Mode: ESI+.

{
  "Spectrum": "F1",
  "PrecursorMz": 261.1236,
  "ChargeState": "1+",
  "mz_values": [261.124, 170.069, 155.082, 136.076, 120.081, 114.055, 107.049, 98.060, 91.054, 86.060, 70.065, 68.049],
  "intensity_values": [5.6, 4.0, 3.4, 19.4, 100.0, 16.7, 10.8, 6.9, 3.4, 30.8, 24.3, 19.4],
  "label": ["C14H17N2O3+ (precursor)", "", "", "C8H10NO+", "C8H10N+", "C5H8NO2+", "C7H7O+", "C5H8NO+", "", "C4H8NO+", "C4H8N+", "C4H6N+"]
}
C14H17N2O3+; most likely C14H16N2O3 as [M+H]+. No structure assigned. It comes off at 4.2 min.
Possible structures for C14H16N2O3 [M+H]+ (probability): 0.30 cyclo(Phe-4-Hyp), O=C1C(Cc2ccccc2)N=C(O)C2CC(O)CN12; 0.27 cyclo(tyrosyl-prolyl), O=C1NC(Cc2ccc(O)cc2)C(=O)N2CCCC12; 0.09 cyclo(-L-Phe-D-6-Hyp), O=C1C(Cc2ccccc2)N=C(O)C2(O)CCCN12; 0.03 O=C1NC(Cc2ccccc2)C(=O)N2CCC(O)C12; 0.31 other

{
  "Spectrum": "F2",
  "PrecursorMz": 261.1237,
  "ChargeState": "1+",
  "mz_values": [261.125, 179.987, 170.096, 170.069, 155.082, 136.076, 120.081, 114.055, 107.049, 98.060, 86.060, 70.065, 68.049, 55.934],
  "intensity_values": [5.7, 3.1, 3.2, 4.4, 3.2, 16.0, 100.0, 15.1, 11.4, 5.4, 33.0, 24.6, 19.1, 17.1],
  "label": ["C14H17N2O3+ (precursor)", "", "", "", "", "C8H10NO+", "C8H10N+", "C5H8NO2+", "C7H7O+", "C5H8NO+", "C4H8NO+", "C4H8N+", "C4H6N+", ""]
}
C14H17N2O3+; most likely C14H16N2O3 as [M+H]+. No structure assigned. It comes off at 4.2 min.
Possible structures for C14H16N2O3 [M+H]+ (probability): 0.30 cyclo(Phe-4-Hyp), O=C1C(Cc2ccccc2)N=C(O)C2CC(O)CN12; 0.27 cyclo(tyrosyl-prolyl), O=C1NC(Cc2ccc(O)cc2)C(=O)N2CCCC12; 0.09 cyclo(-L-Phe-D-6-Hyp), O=C1C(Cc2ccccc2)N=C(O)C2(O)CCCN12; 0.03 O=C1NC(Cc2ccccc2)C(=O)N2CCC(O)C12; 0.31 other

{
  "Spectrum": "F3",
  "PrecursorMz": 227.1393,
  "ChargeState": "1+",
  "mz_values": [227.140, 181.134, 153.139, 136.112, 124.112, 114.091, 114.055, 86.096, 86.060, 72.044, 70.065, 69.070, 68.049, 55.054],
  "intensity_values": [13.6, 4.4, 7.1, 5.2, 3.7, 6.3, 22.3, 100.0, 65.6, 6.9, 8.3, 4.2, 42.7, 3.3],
  "label": ["C11H19N2O3+ (precursor)", "C10H17N2O+ loss of CH2O2", "C9H17N2+ loss of C2H2O3", "C9H14N+ loss of C2H5NO3", "C8H14N+", "C6H12NO+", "C5H8NO2+", "C5H12N+", "C4H8NO+", "C3H6NO+", "C4H8N+", "C5H9+", "C4H6N+", ""]
}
C11H18N2O3, [M+H]+: cyclo(L-Leu-L-4-Hyp) or an isomer (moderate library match). CC(C)CC1NC(=O)C2CC(O)CN2C1=O. It comes off at 4.3 min.

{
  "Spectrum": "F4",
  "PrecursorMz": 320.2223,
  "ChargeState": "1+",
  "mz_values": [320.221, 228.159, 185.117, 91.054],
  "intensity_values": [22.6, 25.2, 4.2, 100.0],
  "label": ["C19H30NO3+ (precursor)", "C12H22NO3+ loss of C7H8", "C10H17O3+", "C7H7+"]
}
Composition C19H30NO3+; not identified further. It comes off at 4.3 min.

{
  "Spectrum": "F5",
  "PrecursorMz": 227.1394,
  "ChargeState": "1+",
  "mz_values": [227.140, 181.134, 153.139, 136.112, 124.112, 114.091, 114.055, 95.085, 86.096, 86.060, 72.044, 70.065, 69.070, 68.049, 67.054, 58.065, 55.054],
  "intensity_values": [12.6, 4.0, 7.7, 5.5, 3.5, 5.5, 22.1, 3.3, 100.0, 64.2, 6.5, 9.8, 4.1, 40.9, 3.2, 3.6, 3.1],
  "label": ["C11H19N2O3+ (precursor)", "C10H17N2O+ loss of CH2O2", "C9H17N2+ loss of C2H2O3", "C9H14N+ loss of C2H5NO3", "C8H14N+", "C6H12NO+", "C5H8NO2+", "", "C5H12N+", "C4H8NO+", "C3H6NO+", "C4H8N+", "C5H9+", "C4H6N+", "C5H7+", "C3H8N+", ""]
}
[M+H]+ of C11H18N2O3. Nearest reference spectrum cyclo(L-Leu-L-4-Hyp), CC(C)CC1NC(=O)C2CC(O)CN2C1=O; the fit is partial, so an isomer is as likely. It comes off at 4.3 min.

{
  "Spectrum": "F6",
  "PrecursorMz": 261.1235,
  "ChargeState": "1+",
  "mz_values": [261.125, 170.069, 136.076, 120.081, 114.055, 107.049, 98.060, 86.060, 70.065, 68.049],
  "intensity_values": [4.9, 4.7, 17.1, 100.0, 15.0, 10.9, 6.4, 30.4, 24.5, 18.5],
  "label": ["C14H17N2O3+ (precursor)", "", "C8H10NO+", "C8H10N+", "C5H8NO2+", "C7H7O+", "C5H8NO+", "C4H8NO+", "C4H8N+", "C4H6N+"]
}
C14H17N2O3+; most likely C14H16N2O3 as [M+H]+. No structure assigned. It comes off at 4.3 min.
Possible structures for C14H16N2O3 [M+H]+ (probability): 0.30 cyclo(Phe-4-Hyp), O=C1C(Cc2ccccc2)N=C(O)C2CC(O)CN12; 0.27 cyclo(tyrosyl-prolyl), O=C1NC(Cc2ccc(O)cc2)C(=O)N2CCCC12; 0.09 cyclo(-L-Phe-D-6-Hyp), O=C1C(Cc2ccccc2)N=C(O)C2(O)CCCN12; 0.03 O=C1NC(Cc2ccccc2)C(=O)N2CCC(O)C12; 0.31 other

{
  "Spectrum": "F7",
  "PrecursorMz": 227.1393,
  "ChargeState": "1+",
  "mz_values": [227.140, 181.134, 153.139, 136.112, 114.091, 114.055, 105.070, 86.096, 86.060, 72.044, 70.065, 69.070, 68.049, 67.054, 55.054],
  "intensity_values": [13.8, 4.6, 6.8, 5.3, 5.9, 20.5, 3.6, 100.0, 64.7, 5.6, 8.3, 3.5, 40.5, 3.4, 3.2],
  "label": ["C11H19N2O3+ (precursor)", "C10H17N2O+ loss of CH2O2", "C9H17N2+ loss of C2H2O3", "C9H14N+ loss of C2H5NO3", "C6H12NO+", "C5H8NO2+", "", "C5H12N+", "C4H8NO+", "C3H6NO+", "C4H8N+", "C5H9+", "C4H6N+", "C5H7+", ""]
}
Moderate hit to cyclo(L-Leu-L-4-Hyp), CC(C)CC1NC(=O)C2CC(O)CN2C1=O; C11H18N2O3 as [M+H]+. The formula is firmer than the structure. It comes off at 4.4 min.

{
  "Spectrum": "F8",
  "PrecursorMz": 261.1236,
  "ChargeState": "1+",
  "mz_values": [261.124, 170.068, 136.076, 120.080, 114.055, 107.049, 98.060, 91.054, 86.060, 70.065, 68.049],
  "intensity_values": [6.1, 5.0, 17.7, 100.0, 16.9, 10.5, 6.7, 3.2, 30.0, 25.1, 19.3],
  "label": ["C14H17N2O3+ (precursor)", "", "C8H10NO+", "C8H10N+", "C5H8NO2+", "C7H7O+", "C5H8NO+", "", "C4H8NO+", "C4H8N+", "C4H6N+"]
}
C14H17N2O3+; most likely C14H16N2O3 as [M+H]+. No structure assigned. Likely class: Carboxylic acids and derivatives. It comes off at 4.4 min.
Possible structures for C14H16N2O3 [M+H]+ (probability): 0.30 cyclo(Phe-4-Hyp), O=C1C(Cc2ccccc2)N=C(O)C2CC(O)CN12; 0.27 cyclo(tyrosyl-prolyl), O=C1NC(Cc2ccc(O)cc2)C(=O)N2CCCC12; 0.09 cyclo(-L-Phe-D-6-Hyp), O=C1C(Cc2ccccc2)N=C(O)C2(O)CCCN12; 0.03 O=C1NC(Cc2ccccc2)C(=O)N2CCC(O)C12; 0.31 other

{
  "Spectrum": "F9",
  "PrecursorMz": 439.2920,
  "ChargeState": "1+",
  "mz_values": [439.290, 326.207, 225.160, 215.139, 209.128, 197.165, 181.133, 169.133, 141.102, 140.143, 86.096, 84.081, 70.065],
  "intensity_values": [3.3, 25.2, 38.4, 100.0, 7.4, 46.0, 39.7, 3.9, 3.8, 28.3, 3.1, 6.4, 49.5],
  "label": ["C22H39N4O5+ (precursor)", "C16H28N3O4+", "C12H21N2O2+", "C10H19N2O3+", "C11H17N2O2+", "C11H21N2O+", "C10H17N2O+", "", "", "C9H18N+", "", "C5H10N+", "C4H8N+"]
}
C22H39N4O5+; most likely C22H38N4O5 as [M+H]+. No structure assigned. It comes off at 4.4 min.

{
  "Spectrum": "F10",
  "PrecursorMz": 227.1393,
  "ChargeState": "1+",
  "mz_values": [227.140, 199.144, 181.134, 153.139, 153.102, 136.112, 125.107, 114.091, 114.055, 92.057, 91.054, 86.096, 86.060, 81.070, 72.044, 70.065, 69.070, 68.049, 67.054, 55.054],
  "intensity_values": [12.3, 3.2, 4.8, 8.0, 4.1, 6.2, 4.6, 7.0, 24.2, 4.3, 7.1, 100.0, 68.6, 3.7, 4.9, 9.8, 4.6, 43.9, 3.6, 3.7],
  "label": ["C11H19N2O3+ (precursor)", "C10H19N2O2+ loss of CO", "C10H17N2O+ loss of CH2O2", "C9H17N2+ loss of C2H2O3", "", "C9H14N+ loss of C2H5NO3", "", "C6H12NO+", "C5H8NO2+", "", "", "C5H12N+", "C4H8NO+", "C6H9+", "C3H6NO+", "C4H8N+", "C5H9+", "C4H6N+", "C5H7+", ""]
}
C11H18N2O3, [M+H]+: cyclo(L-Leu-L-4-Hyp) or an isomer (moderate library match). CC(C)CC1NC(=O)C2CC(O)CN2C1=O. It comes off at 4.4 min.

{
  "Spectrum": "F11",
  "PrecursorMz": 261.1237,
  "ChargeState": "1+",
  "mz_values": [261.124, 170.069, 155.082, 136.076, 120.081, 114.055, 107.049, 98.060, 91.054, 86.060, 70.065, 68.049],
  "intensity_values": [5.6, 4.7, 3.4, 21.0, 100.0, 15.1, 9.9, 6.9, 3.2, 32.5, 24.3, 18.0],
  "label": ["C14H17N2O3+ (precursor)", "", "", "C8H10NO+", "C8H10N+", "C5H8NO2+", "C7H7O+", "C5H8NO+", "", "C4H8NO+", "C4H8N+", "C4H6N+"]
}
C14H17N2O3+; most likely C14H16N2O3 as [M+H]+. No structure assigned. It comes off at 4.5 min.
Possible structures for C14H16N2O3 [M+H]+ (probability): 0.30 cyclo(Phe-4-Hyp), O=C1C(Cc2ccccc2)N=C(O)C2CC(O)CN12; 0.27 cyclo(tyrosyl-prolyl), O=C1NC(Cc2ccc(O)cc2)C(=O)N2CCCC12; 0.09 cyclo(-L-Phe-D-6-Hyp), O=C1C(Cc2ccccc2)N=C(O)C2(O)CCCN12; 0.03 O=C1NC(Cc2ccccc2)C(=O)N2CCC(O)C12; 0.31 other

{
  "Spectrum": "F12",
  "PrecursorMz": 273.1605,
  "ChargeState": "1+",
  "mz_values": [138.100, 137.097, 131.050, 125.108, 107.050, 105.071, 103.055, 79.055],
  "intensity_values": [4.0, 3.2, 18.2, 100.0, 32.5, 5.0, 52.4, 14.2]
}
Not annotated. It comes off at 4.5 min.

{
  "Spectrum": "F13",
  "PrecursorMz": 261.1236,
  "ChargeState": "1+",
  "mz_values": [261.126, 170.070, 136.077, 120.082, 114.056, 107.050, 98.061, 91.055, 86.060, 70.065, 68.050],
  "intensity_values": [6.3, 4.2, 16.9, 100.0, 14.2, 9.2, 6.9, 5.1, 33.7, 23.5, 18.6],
  "label": ["C14H17N2O3+ (precursor)", "", "", "C8H10N+", "C5H8NO2+", "C7H7O+", "C5H8NO+", "C7H7+", "C4H8NO+", "C4H8N+", "C4H6N+"]
}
C14H17N2O3+; most likely C14H16N2O3 as [M+H]+. No structure assigned. It comes off at 4.5 min.
Possible structures for C14H16N2O3 [M+H]+ (probability): 0.30 cyclo(Phe-4-Hyp), O=C1C(Cc2ccccc2)N=C(O)C2CC(O)CN12; 0.27 cyclo(tyrosyl-prolyl), O=C1NC(Cc2ccc(O)cc2)C(=O)N2CCCC12; 0.09 cyclo(-L-Phe-D-6-Hyp), O=C1C(Cc2ccccc2)N=C(O)C2(O)CCCN12; 0.03 O=C1NC(Cc2ccccc2)C(=O)N2CCC(O)C12; 0.31 other

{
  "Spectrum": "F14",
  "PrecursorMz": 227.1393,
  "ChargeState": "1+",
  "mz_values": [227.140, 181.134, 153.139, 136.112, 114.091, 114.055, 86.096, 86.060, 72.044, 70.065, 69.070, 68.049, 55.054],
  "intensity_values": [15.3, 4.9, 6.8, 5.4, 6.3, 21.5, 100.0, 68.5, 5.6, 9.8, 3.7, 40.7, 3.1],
  "label": ["C11H19N2O3+ (precursor)", "C10H17N2O+ loss of CH2O2", "C9H17N2+ loss of C2H2O3", "C9H14N+ loss of C2H5NO3", "C6H12NO+", "C5H8NO2+", "C5H12N+", "C4H8NO+", "C3H6NO+", "C4H8N+", "C5H9+", "C4H6N+", ""]
}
[M+H]+ of C11H18N2O3. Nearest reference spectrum cyclo(L-Leu-L-4-Hyp), CC(C)CC1NC(=O)C2CC(O)CN2C1=O; the fit is partial, so an isomer is as likely. It comes off at 4.6 min.

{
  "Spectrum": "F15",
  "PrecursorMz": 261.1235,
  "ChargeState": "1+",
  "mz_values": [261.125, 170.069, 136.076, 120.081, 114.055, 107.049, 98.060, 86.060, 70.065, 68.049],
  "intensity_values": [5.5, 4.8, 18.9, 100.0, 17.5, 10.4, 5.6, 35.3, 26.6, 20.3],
  "label": ["C14H17N2O3+ (precursor)", "", "C8H10NO+", "C8H10N+", "C5H8NO2+", "C7H7O+", "C5H8NO+", "C4H8NO+", "C4H8N+", "C4H6N+"]
}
C14H17N2O3+; most likely C14H16N2O3 as [M+H]+. No structure assigned. It comes off at 4.6 min.
Possible structures for C14H16N2O3 [M+H]+ (probability): 0.30 cyclo(Phe-4-Hyp), O=C1C(Cc2ccccc2)N=C(O)C2CC(O)CN12; 0.27 cyclo(tyrosyl-prolyl), O=C1NC(Cc2ccc(O)cc2)C(=O)N2CCCC12; 0.09 cyclo(-L-Phe-D-6-Hyp), O=C1C(Cc2ccccc2)N=C(O)C2(O)CCCN12; 0.03 O=C1NC(Cc2ccccc2)C(=O)N2CCC(O)C12; 0.31 other

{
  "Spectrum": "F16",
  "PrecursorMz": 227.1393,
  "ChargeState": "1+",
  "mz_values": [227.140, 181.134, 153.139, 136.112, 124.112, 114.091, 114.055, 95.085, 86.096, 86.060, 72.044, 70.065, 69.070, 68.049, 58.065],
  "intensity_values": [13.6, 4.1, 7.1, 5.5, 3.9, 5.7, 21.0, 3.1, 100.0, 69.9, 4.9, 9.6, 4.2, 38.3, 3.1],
  "label": ["C11H19N2O3+ (precursor)", "C10H17N2O+ loss of CH2O2", "C9H17N2+ loss of C2H2O3", "C9H14N+ loss of C2H5NO3", "C8H14N+", "C6H12NO+", "C5H8NO2+", "", "C5H12N+", "C4H8NO+", "C3H6NO+", "C4H8N+", "C5H9+", "C4H6N+", "C3H8N+"]
}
C11H18N2O3, [M+H]+: cyclo(L-Leu-L-4-Hyp) or an isomer (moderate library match). CC(C)CC1NC(=O)C2CC(O)CN2C1=O. It comes off at 4.6 min.

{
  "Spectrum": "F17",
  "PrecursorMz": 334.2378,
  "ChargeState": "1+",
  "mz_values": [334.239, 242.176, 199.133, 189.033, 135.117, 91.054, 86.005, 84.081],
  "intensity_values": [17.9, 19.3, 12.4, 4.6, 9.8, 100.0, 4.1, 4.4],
  "label": ["C20H32NO3+ (precursor)", "C13H24NO3+ loss of C7H8", "C11H19O3+", "", "C10H15+", "C7H7+", "", "C5H10N+"]
}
Composition C20H32NO3+; not identified further. It comes off at 4.6 min.
Possible structures for C20H32NO3 [M]+ (probability): 0.11 C[N+](C)(CCCCC(=O)CCCCCC(=O)O)Cc1ccccc1 (in silico); 0.89 other

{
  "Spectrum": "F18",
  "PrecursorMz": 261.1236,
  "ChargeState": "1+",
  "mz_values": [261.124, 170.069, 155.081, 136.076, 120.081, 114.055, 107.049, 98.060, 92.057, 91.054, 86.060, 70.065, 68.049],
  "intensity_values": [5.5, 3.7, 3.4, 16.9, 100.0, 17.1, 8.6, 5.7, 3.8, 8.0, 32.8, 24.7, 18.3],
  "label": ["C14H17N2O3+ (precursor)", "", "", "C8H10NO+", "C8H10N+", "C5H8NO2+", "C7H7O+", "C5H8NO+", "", "C7H7+", "C4H8NO+", "C4H8N+", "C4H6N+"]
}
C14H17N2O3+; most likely C14H16N2O3 as [M+H]+. No structure assigned. It comes off at 4.6 min.
Possible structures for C14H16N2O3 [M+H]+ (probability): 0.30 cyclo(Phe-4-Hyp), O=C1C(Cc2ccccc2)N=C(O)C2CC(O)CN12; 0.27 cyclo(tyrosyl-prolyl), O=C1NC(Cc2ccc(O)cc2)C(=O)N2CCCC12; 0.09 cyclo(-L-Phe-D-6-Hyp), O=C1C(Cc2ccccc2)N=C(O)C2(O)CCCN12; 0.03 O=C1NC(Cc2ccccc2)C(=O)N2CCC(O)C12; 0.31 other

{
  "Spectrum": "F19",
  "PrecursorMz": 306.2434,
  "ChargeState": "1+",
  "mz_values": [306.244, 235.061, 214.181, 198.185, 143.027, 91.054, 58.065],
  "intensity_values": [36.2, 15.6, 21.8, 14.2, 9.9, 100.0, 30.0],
  "label": ["C19H32NO2+ (precursor)", "", "C12H24NO2+ loss of C7H8", "C12H24NO+", "", "C7H7+", "C3H8N+"]
}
C19H32NO2+; most likely C19H32NO2 as [M]+. No structure assigned. It comes off at 4.7 min.
Possible structures for C19H32NO2 [M]+ (probability): 0.21 C[N+](C)(CCCCCCCCCC(=O)O)Cc1ccccc1 (in silico); 0.79 other

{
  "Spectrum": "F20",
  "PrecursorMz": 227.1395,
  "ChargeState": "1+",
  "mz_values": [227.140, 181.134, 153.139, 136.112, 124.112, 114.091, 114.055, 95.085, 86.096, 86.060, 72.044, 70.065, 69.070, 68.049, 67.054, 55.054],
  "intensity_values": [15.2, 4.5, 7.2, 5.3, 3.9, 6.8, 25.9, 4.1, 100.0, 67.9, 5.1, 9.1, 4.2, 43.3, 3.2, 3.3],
  "label": ["C11H19N2O3+ (precursor)", "C10H17N2O+ loss of CH2O2", "C9H17N2+ loss of C2H2O3", "C9H14N+ loss of C2H5NO3", "C8H14N+", "C6H12NO+", "C5H8NO2+", "", "C5H12N+", "C4H8NO+", "C3H6NO+", "C4H8N+", "C5H9+", "C4H6N+", "C5H7+", ""]
}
C11H18N2O3, [M+H]+: cyclo(L-Leu-L-4-Hyp) or an isomer (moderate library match). CC(C)CC1NC(=O)C2CC(O)CN2C1=O. It comes off at 4.7 min.

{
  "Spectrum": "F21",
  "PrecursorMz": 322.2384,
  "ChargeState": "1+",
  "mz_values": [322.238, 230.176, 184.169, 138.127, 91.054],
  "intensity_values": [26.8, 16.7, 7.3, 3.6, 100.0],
  "label": ["C19H32NO3+ (precursor)", "C12H24NO3+ loss of C7H8", "C11H22NO+", "", "C7H7+"]
}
Composition C19H32NO3+; not identified further. It comes off at 4.7 min.

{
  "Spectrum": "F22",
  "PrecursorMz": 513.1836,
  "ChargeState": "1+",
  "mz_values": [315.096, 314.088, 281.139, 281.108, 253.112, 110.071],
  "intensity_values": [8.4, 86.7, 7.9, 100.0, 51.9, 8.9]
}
Unassigned. It comes off at 4.7 min.

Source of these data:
Organism or sample type: Escherichia coli
MS platform: Orbitrap ID-X
Extract: butanol
Method: Orbitrap ID-X LC-MS/MS
Study: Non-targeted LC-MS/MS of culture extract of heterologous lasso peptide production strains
